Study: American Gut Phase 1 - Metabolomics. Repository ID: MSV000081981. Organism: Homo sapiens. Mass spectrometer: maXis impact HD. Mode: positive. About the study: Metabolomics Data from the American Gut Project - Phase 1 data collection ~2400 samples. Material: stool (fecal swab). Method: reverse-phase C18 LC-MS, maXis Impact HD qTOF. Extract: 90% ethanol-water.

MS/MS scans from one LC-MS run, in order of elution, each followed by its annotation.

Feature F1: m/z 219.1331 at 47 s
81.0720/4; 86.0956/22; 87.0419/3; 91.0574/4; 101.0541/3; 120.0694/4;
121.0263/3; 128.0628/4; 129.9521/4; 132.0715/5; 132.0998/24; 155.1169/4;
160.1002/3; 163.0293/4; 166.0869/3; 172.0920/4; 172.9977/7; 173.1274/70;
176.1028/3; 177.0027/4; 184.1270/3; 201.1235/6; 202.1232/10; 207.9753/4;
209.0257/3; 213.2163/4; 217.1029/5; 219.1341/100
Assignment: Ion C9H19N2O4+, likely [M+H]+ of C9H18N2O4; structure open. Class: Carboxylic acids and derivatives.
Ranked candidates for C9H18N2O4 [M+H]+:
CC(C)CC(NC(=O)C(O)CN)C(=O)O, p=0.31
Serylleucine, CC(C)CC(NC(=O)C(N)CO)C(=O)O, p=0.23
not listed, p=0.46
Fragment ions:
219.1341: precursor
201.1235: C9H17N2O3+
173.1274: C8H17N2O2+
155.1169: C8H15N2O+
86.0956: C5H12N+

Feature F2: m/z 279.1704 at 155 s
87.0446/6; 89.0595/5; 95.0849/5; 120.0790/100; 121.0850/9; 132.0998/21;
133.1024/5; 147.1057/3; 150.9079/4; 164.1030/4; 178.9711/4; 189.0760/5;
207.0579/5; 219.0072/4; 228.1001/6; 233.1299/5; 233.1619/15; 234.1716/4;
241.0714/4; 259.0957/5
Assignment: Ion C15H23N2O3+, likely [M+H]+ of C15H22N2O3; structure open. Class: Carboxylic acids and derivatives.
Fragment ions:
233.1619: C14H21N2O+
120.0790: C8H10N+
95.0849: C7H11+
87.0446: C4H7O2+

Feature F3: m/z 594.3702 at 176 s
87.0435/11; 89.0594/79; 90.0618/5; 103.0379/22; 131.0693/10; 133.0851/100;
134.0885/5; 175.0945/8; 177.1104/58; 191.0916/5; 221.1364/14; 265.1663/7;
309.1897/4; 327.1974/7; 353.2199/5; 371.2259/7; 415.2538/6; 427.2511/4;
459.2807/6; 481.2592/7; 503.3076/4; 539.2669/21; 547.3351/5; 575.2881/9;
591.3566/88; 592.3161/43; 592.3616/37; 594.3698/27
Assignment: Ion C25H56NO14+, likely [M+NH4]+ of C25H52O14; structure open. Class: Organooxygen compounds.
Fragment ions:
594.3698: precursor
481.2592: C22H41O11+
415.2538: C18H39O10+
371.2259: C16H35O9+
327.1974: C14H31O8+
309.1897: C14H29O7+
221.1364: C10H21O5+
191.0916: C8H15O5+
177.1104: C8H17O4+
175.0945: C8H15O4+
133.0851: C6H13O3+
131.0693: C6H11O3+
103.0379: C4H7O3+
89.0594: C4H9O2+
87.0435: C4H7O2+

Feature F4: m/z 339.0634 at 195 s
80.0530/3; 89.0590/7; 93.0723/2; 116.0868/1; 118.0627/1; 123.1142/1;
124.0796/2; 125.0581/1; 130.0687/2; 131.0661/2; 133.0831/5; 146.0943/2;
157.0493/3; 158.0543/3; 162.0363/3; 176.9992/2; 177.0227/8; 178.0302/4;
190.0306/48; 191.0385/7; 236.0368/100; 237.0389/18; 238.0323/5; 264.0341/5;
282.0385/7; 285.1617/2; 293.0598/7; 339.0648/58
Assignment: Ion C14H15N2O6S+, likely [M+H]+ of C14H14N2O6S; structure open. Class: Carboxylic acids and derivatives.
Fragment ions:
339.0648: precursor
238.0323: C10H8NO6+
236.0368: C11H10NO3S+
190.0306: C10H8NOS+
178.0302: C9H8NOS+
89.0590: C4H9O2+

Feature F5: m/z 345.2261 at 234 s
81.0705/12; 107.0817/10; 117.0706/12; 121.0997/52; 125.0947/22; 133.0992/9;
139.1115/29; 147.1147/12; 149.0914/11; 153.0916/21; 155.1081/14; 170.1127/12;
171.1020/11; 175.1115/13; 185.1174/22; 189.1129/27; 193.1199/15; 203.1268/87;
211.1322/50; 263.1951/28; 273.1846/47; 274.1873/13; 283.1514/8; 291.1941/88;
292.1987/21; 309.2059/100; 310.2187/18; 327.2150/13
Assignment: Ion C18H33O6+, likely [M+H]+ of C18H32O6; structure open.
Fragment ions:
327.2150: C18H31O5+
309.2059: C18H29O4+
291.1941: C18H27O3+
283.1514: C15H23O5+
273.1846: C18H25O2+
211.1322: C12H19O3+
203.1268: C10H19O4+
185.1174: C10H17O3+
175.1115: C12H15O+
147.1147: C11H15+
139.1115: C9H15O+
133.0992: C10H13+
125.0947: C8H13O+
121.0997: C9H13+
81.0705: C6H9+

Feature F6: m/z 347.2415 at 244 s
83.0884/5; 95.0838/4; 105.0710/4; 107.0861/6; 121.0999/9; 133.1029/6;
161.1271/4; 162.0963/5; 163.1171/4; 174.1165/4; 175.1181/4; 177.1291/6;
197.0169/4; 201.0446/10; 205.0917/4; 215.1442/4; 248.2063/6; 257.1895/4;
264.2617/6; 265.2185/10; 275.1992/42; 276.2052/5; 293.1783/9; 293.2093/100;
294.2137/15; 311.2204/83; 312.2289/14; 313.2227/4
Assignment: Ion C18H35O6+, likely [M+H]+ of C18H34O6; structure open. Class: Fatty Acyls.
Ranked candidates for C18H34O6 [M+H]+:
Phloionic acid, O=C(O)CCCCCCCC(O)C(O)CCCCCCCC(=O)O, p=0.46
13-(2,3-dihydroxycyclopentyl)-6,7-dihydroxytridecanoic acid, O=C(O)CCCCC(O)C(O)CCCCCCC1CCC(O)C1O, p=0.03
not listed, p=0.51
Fragment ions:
311.2204: C18H31O4+
293.2093: C18H29O3+
275.1992: C18H27O2+
257.1895: C18H25O+
121.0999: C9H13+
107.0861: C8H11+

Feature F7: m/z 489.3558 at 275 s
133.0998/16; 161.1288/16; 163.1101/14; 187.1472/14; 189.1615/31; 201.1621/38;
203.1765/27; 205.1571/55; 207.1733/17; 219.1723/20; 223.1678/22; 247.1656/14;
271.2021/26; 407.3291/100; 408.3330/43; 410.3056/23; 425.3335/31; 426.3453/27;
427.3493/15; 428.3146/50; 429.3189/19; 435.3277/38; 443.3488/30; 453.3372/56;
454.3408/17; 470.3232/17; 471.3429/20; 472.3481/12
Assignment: Ion C30H49O5+, likely [M+H]+ of C30H48O5; structure open. Class: Prenol lipids.
Ranked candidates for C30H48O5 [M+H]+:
euscaphic acid, CC1CCC2(C(=O)O)CCC3(C)C(=CCC4C5(C)CC(O)C(O)C(C)(C)C5CCC43C)C2C1(C)O, p=0.08
bayogenin, CC1(C)CCC2(C(=O)O)CCC3(C)C(=CCC4C5(C)CC(O)C(O)C(C)(CO)C5CCC43C)C2C1, p=0.06
Asiatic Acid, CC1CCC2(C(=O)O)CCC3(C)C(=CCC4C5(C)CC(O)C(O)C(C)(CO)C5CCC43C)C2C1C, p=0.06
Madasiatic acid, CC1CCC2(C(=O)O)CCC3(C)C(=CCC4C5(C)CC(O)C(O)C(C)(C)C5C(O)CC43C)C2C1C, p=0.06
not listed, p=0.74
Fragment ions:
471.3429: C30H47O4+
453.3372: C30H45O3+
443.3488: C29H47O3+
426.3453: C29H46O2+•
407.3291: C29H43O+
271.2021: C19H27O+
223.1678: C14H23O2+
219.1723: C15H23O+
207.1733: C14H23O+
205.1571: C14H21O+
201.1621: C15H21+
189.1615: C14H21+
187.1472: C14H19+
163.1101: C11H15O+
133.0998: C10H13+

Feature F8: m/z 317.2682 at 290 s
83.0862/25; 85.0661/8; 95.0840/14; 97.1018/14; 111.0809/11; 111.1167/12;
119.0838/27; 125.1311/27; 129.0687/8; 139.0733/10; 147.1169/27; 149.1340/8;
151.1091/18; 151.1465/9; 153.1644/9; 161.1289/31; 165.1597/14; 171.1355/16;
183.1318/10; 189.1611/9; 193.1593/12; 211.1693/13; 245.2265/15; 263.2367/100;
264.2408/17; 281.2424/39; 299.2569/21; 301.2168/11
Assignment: Ion formula C18H37O4+; adduct and structure open. Class: Fatty Acyls.
Ranked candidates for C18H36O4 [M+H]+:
9,10-Dihydroxystearic acid, CCCCCCCCC(O)C(O)CCCCCCCC(=O)O, p=0.22
12,18-dihydroxyoctadecanoate, O=C(O)CCCCCCCCCCC(O)CCCCCCO, p=0.07
12,15-dihydroxyoctadecanoic acid, CCCC(O)CCC(O)CCCCCCCCCCC(=O)O, p=0.06
15,16-Dihydroxyoctadecanoic acid, CCC(O)C(O)CCCCCCCCCCCCCC(=O)O, p=0.05
9,12-dihydroxy stearic acid, CCCCCCC(O)CCC(O)CCCCCCCC(=O)O, p=0.04
not listed, p=0.56
Fragment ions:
299.2569: C18H35O3+
263.2367: C18H31O+
245.2265: C18H29+
151.1465: C11H19+
147.1169: C11H15+
139.0733: C8H11O2+
125.1311: C9H17+
119.0838: C9H11+
111.1167: C8H15+
111.0809: C7H11O+
97.1018: C7H13+
95.0840: C7H11+
83.0862: C6H11+

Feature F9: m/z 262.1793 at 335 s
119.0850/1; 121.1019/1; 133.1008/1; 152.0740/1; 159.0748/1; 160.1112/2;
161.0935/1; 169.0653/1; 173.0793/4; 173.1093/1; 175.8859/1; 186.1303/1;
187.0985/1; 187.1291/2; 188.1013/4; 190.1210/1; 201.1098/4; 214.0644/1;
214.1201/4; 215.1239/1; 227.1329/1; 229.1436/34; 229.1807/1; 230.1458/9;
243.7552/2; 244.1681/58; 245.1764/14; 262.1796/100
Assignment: Ion C16H24NO2+, likely [M+H]+ of C16H23NO2; structure open.
Fragment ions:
262.1796: precursor
245.1764: C16H23NO+•
244.1681: C16H22NO+
229.1436: C15H19NO+•
214.1201: C14H16NO+

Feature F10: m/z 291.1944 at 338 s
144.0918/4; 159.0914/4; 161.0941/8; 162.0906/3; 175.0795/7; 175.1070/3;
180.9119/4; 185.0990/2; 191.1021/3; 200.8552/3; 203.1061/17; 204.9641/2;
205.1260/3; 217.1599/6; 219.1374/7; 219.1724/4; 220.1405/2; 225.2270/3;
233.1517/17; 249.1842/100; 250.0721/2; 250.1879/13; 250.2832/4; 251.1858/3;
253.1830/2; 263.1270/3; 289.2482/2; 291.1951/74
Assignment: Ion formula C18H27O3+; adduct and structure open.
Ranked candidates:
COC(=O)CC(O)c1cc(C(C)(C)C)c(O)c(C(C)(C)C)c1 as [M+H-H2O]+, p=0.08
1-(3,5-ditert-butyl-4-hydroxyphenyl)butane-1,3-dione, CC(=O)CC(=O)c1cc(C(C)(C)C)c(O)c(C(C)(C)C)c1 as [M+H]+, p=0.05
not listed, p=0.87
Fragment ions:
291.1951: precursor
249.1842: C16H25O2+
233.1517: C15H21O2+
219.1374: C14H19O2+
203.1061: C13H15O2+
161.0941: C11H13O+

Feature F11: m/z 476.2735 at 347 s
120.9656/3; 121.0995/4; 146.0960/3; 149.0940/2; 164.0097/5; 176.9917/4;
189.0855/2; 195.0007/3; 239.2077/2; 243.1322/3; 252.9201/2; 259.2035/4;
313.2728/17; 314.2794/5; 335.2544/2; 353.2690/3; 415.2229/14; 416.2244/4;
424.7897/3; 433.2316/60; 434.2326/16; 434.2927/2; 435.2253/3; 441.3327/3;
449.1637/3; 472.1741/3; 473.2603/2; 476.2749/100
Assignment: [M+Na]+ of C21H44NO7P. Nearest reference: LPE 16:0; the fit is partial. Class: lysophosphatidylethanolamine.
Fragment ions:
476.2749: precursor
433.2316: C19H39NaO7P+
335.2544: C19H36NaO3+
313.2728: C19H37O3+
195.0007: C3H9NaO6P+
176.9917: C3H7NaO5P+

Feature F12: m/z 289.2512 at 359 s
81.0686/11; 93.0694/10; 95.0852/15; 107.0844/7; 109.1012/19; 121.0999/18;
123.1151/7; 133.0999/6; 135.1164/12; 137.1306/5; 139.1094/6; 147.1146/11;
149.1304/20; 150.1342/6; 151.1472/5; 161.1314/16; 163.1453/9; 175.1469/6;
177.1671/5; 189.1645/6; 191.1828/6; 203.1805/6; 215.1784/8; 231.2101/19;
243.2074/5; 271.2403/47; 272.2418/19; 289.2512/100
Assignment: Ion formula C20H33O+; adduct and structure open. Class: Prenol lipids.
Fragment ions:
289.2512: precursor
271.2403: C20H31+
231.2101: C17H27+
215.1784: C16H23+
175.1469: C13H19+
161.1314: C12H17+
151.1472: C11H19+
149.1304: C11H17+
137.1306: C10H17+
135.1164: C10H15+
133.0999: C10H13+
123.1151: C9H15+
121.0999: C9H13+
109.1012: C8H13+
107.0844: C8H11+
95.0852: C7H11+
93.0694: C7H9+
81.0686: C6H9+

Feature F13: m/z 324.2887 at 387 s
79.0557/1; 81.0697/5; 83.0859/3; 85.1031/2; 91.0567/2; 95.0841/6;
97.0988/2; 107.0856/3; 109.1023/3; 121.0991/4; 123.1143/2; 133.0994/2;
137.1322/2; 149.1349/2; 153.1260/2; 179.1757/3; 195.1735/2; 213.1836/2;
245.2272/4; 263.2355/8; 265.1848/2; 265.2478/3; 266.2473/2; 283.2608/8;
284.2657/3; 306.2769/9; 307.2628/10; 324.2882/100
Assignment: Ion formula C20H38NO2+; adduct and structure open.
Fragment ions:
324.2882: precursor
307.2628: C20H35O2+
306.2769: C20H36NO+
283.2608: C18H35O2+
266.2473: C17H32NO+
263.2355: C18H31O+
213.1836: C13H25O2+
195.1735: C13H23O+
153.1260: C10H17O+
137.1322: C10H17+
133.0994: C10H13+
107.0856: C8H11+
95.0841: C7H11+
83.0859: C6H11+
81.0697: C6H9+

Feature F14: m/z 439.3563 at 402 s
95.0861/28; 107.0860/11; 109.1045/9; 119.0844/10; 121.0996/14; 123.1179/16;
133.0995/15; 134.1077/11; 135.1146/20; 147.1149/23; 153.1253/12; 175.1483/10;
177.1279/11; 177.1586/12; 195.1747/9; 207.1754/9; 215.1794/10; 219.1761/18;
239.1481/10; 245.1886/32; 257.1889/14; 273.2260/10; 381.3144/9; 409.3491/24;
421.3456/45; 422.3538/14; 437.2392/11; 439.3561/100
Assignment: Ion formula C30H47O2+; adduct and structure open.
Fragment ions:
439.3561: precursor
422.3538: C30H46O+•
421.3456: C30H45O+
381.3144: C27H41O+
257.1889: C18H25O+
245.1886: C17H25O+
215.1794: C16H23+
195.1747: C13H23O+
175.1483: C13H19+
153.1253: C10H17O+
147.1149: C11H15+
134.1077: C10H14+•
133.0995: C10H13+
121.0996: C9H13+
119.0844: C9H11+
107.0860: C8H11+
95.0861: C7H11+

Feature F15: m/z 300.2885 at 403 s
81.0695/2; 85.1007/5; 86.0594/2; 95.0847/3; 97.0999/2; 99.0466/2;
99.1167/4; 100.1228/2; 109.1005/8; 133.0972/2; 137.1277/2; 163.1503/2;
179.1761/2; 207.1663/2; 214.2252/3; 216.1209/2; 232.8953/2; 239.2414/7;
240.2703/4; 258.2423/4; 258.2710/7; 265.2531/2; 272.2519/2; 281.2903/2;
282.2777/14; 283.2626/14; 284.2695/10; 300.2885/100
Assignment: Ion formula C18H38NO2+; adduct and structure open.
Ranked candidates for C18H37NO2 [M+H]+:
Palmitoylethanolamide, CCCCCCCCCCCCCCCC(=O)NCCO, p=0.26
not listed, p=0.74
Fragment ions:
300.2885: precursor
283.2626: C18H35O2+
282.2777: C18H36NO+
265.2531: C18H33O+
258.2423: C15H32NO2+
109.1005: C8H13+
99.1167: C7H15+
97.0999: C7H13+
95.0847: C7H11+
86.0594: C4H8NO+
85.1007: C6H13+
81.0695: C6H9+

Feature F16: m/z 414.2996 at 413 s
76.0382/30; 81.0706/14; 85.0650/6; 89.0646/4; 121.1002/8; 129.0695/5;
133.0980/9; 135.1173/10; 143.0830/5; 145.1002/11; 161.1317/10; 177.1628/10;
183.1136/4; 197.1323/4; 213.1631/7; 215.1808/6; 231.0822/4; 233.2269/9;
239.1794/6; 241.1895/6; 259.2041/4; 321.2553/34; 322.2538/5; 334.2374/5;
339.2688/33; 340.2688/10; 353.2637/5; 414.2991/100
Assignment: Ion formula C26H40NO3+; adduct and structure open. Class: Steroids and steroid derivatives.
Ranked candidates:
CC(CCC(=O)NCC(=O)O)C1CCC2C3CC=C4CC(O)CCC4(C)C3CCC12C as [M+H-H2O]+, p=0.17
Glycohyodeoxycholic acid, CC(CCC(=O)NCC(=O)O)C1CCC2C3CC(O)C4CC(O)CCC4(C)C3CCC12C as [M+H-2H2O]+, p=0.09
Glycoursodeoxycholic acid, CC(CCC(=O)NCC(=O)O)C1CCC2C3C(O)CC4CC(O)CCC4(C)C3CCC12C as [M+H-2H2O]+, p=0.06
glycodeoxycholic acid, CC(CCC(=O)NCC(=O)O)C1CCC2C3CCC4CC(O)CCC4(C)C3CC(O)C12C as [M+H-2H2O]+, p=0.04
not listed, p=0.64
Fragment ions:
414.2991: precursor
339.2688: C24H35O+
334.2374: C20H32NO3+
321.2553: C24H33+
259.2041: C18H27O+
239.1794: C18H23+
213.1631: C16H21+
197.1323: C15H17+
177.1628: C13H21+
161.1317: C12H17+
145.1002: C11H13+
135.1173: C10H15+
129.0695: C10H9+
121.1002: C9H13+
85.0650: C5H9O+
81.0706: C6H9+
76.0382: C2H6NO2+

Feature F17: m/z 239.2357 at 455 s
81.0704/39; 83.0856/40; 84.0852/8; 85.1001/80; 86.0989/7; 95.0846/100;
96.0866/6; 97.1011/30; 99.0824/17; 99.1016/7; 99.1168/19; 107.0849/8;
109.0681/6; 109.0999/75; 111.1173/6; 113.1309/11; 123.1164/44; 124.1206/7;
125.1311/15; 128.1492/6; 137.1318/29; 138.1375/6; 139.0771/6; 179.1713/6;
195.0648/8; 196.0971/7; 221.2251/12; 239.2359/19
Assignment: Ion formula C16H31O+; adduct and structure open. Class: Fatty Acyls.
Fragment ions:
239.2359: precursor
221.2251: C16H29+
137.1318: C10H17+
125.1311: C9H17+
123.1164: C9H15+
113.1309: C8H17+
111.1173: C8H15+
109.0999: C8H13+
107.0849: C8H11+
99.1168: C7H15+
97.1011: C7H13+
95.0846: C7H11+
85.1001: C6H13+
83.0856: C6H11+
81.0704: C6H9+

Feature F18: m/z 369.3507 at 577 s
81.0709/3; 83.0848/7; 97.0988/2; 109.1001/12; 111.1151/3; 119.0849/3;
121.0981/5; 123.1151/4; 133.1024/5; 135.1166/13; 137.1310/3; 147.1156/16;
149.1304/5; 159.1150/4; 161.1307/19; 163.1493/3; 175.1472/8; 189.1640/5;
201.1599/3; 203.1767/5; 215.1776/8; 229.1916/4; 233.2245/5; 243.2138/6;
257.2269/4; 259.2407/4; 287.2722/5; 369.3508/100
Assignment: Ion formula C27H45+; adduct and structure open. Class: Steroids and steroid derivatives.
Fragment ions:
369.3508: precursor
287.2722: C21H35+
259.2407: C19H31+
257.2269: C19H29+
233.2245: C17H29+
215.1776: C16H23+
203.1767: C15H23+
189.1640: C14H21+
175.1472: C13H19+
161.1307: C12H17+
159.1150: C12H15+
149.1304: C11H17+
147.1156: C11H15+
137.1310: C10H17+
135.1166: C10H15+
123.1151: C9H15+
119.0849: C9H11+
111.1151: C8H15+
109.1001: C8H13+
83.0848: C6H11+
